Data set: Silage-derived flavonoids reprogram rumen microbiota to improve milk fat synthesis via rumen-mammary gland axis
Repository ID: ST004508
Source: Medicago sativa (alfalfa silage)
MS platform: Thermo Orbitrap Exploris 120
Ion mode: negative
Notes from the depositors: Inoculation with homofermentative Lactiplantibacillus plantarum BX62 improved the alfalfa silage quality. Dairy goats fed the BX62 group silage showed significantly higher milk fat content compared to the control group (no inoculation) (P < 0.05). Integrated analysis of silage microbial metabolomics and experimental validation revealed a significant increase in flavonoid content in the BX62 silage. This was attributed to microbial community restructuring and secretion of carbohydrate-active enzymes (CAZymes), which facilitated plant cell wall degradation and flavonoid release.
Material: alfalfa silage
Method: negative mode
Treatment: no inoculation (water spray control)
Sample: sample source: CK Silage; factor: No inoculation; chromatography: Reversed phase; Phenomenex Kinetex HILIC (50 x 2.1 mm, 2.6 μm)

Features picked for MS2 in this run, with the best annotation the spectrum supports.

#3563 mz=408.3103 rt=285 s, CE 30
130.0869 89 (C6H12NO2-) | 131.0903 4 | 254.2115 8 (C15H28NO2-) | 408.3102 100 (C24H42NO4- precursor)
Result: C24H42NO4-; most likely C24H43NO4 as [M-H]-. No structure assigned. Likely class: Carboxylic acids and derivatives.

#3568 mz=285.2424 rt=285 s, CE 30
127.1126 1 (C8H15O-) | 141.1283 1 (C9H17O-) | 151.0032 1 | 221.1905 1 (C15H25O- (C2H8O2 lost)) | 239.2372 1 (C16H31O- (CH2O2 lost))
241.0500 1 | 267.2316 2 (C17H31O2- (H2O lost)) | 283.2246 1 | 285.2422 100 (C17H33O3- precursor)
Result: Composition C17H33O3-; not identified further.

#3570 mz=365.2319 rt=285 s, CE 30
71.0137 9 (C3H3O2-) | 87.0084 5 (C3H3O3-) | 89.0241 77 (C3H5O3-) | 235.1696 46 (C15H23O2-) | 236.1729 4
275.2007 69 (C18H27O2- (C3H6O3 lost)) | 276.2042 8 | 293.2112 100 (C18H29O3- (C3H4O2 lost)) | 294.2143 11 | 347.2589 8
Result: Composition C21H33O5-; not identified further. Likely class: Fatty Acyls.

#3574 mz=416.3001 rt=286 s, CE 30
58.0298 4 (C2H4NO-) | 59.0136 30 (C2H3O2-) | 61.9882 8 | 72.9929 6 (C2HO3-) | 73.0294 7 (C3H5O2-)
75.0085 20 (C2H3O3-) | 79.9572 16 | 89.0245 4 (C3H5O3-) | 98.0246 5 (C4H4NO2-) | 100.0403 8 (C4H6NO2-)
102.0557 30 (C4H8NO2-) | 114.0557 41 (C5H8NO2-) | 121.0295 4 (C7H5O2-) | 253.2174 5 (C16H29O2-) | 265.2168 23 (C17H29O2-)
283.2638 13 (C18H35O2-) | 284.2660 5 | 295.2272 16 (C18H31O3-) | 320.2587 10 (C20H34NO2- (C2H8O4 lost)) | 324.2538 8 (C19H34NO3- (C3H8O3 lost))
356.2793 100 (C20H38NO4- (C2H4O2 lost)) | 357.2835 14
Result: Composition C22H42NO6-; not identified further.

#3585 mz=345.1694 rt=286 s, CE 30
135.0447 4 (C8H7O2-) | 180.0422 1 | 241.0139 1 | 283.1703 2 (C19H23O2- (CH2O3 lost)) | 285.0030 6
286.0052 1 | 301.1798 14 (C19H25O3- (CO2 lost)) | 302.1827 2 | 327.1590 17 (C20H23O4- (H2O lost)) | 328.1622 2
345.1691 100 (C20H25O5- precursor)
Result: C20H25O5-; most likely C20H26O5 as [M-H]-. No structure assigned.

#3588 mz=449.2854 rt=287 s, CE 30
61.9881 100 | 153.0188 5 (C7H5O4-)
Result: The ion is best explained as C21H41N2O8-.

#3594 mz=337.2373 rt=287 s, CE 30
59.0136 100 (C2H3O2-) | 185.1176 4 (C10H17O3-) | 277.2162 61 (C18H29O2- (C2H4O2 lost)) | 278.2195 7 | 295.2267 26 (C18H31O3- (C2H2O lost))
337.2383 8 (C20H33O4- precursor)
Result: Composition C20H33O4-; not identified further.

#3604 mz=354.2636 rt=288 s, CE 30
59.0136 8 (C2H3O2-) | 74.0245 88 (C2H4NO2-) | 85.0293 4 (C4H5O2-) | 198.1492 6 (C11H20NO2-) | 309.3152 8
354.2635 100 (C20H36NO4- precursor)
Result: Composition C20H36NO4-; not identified further.
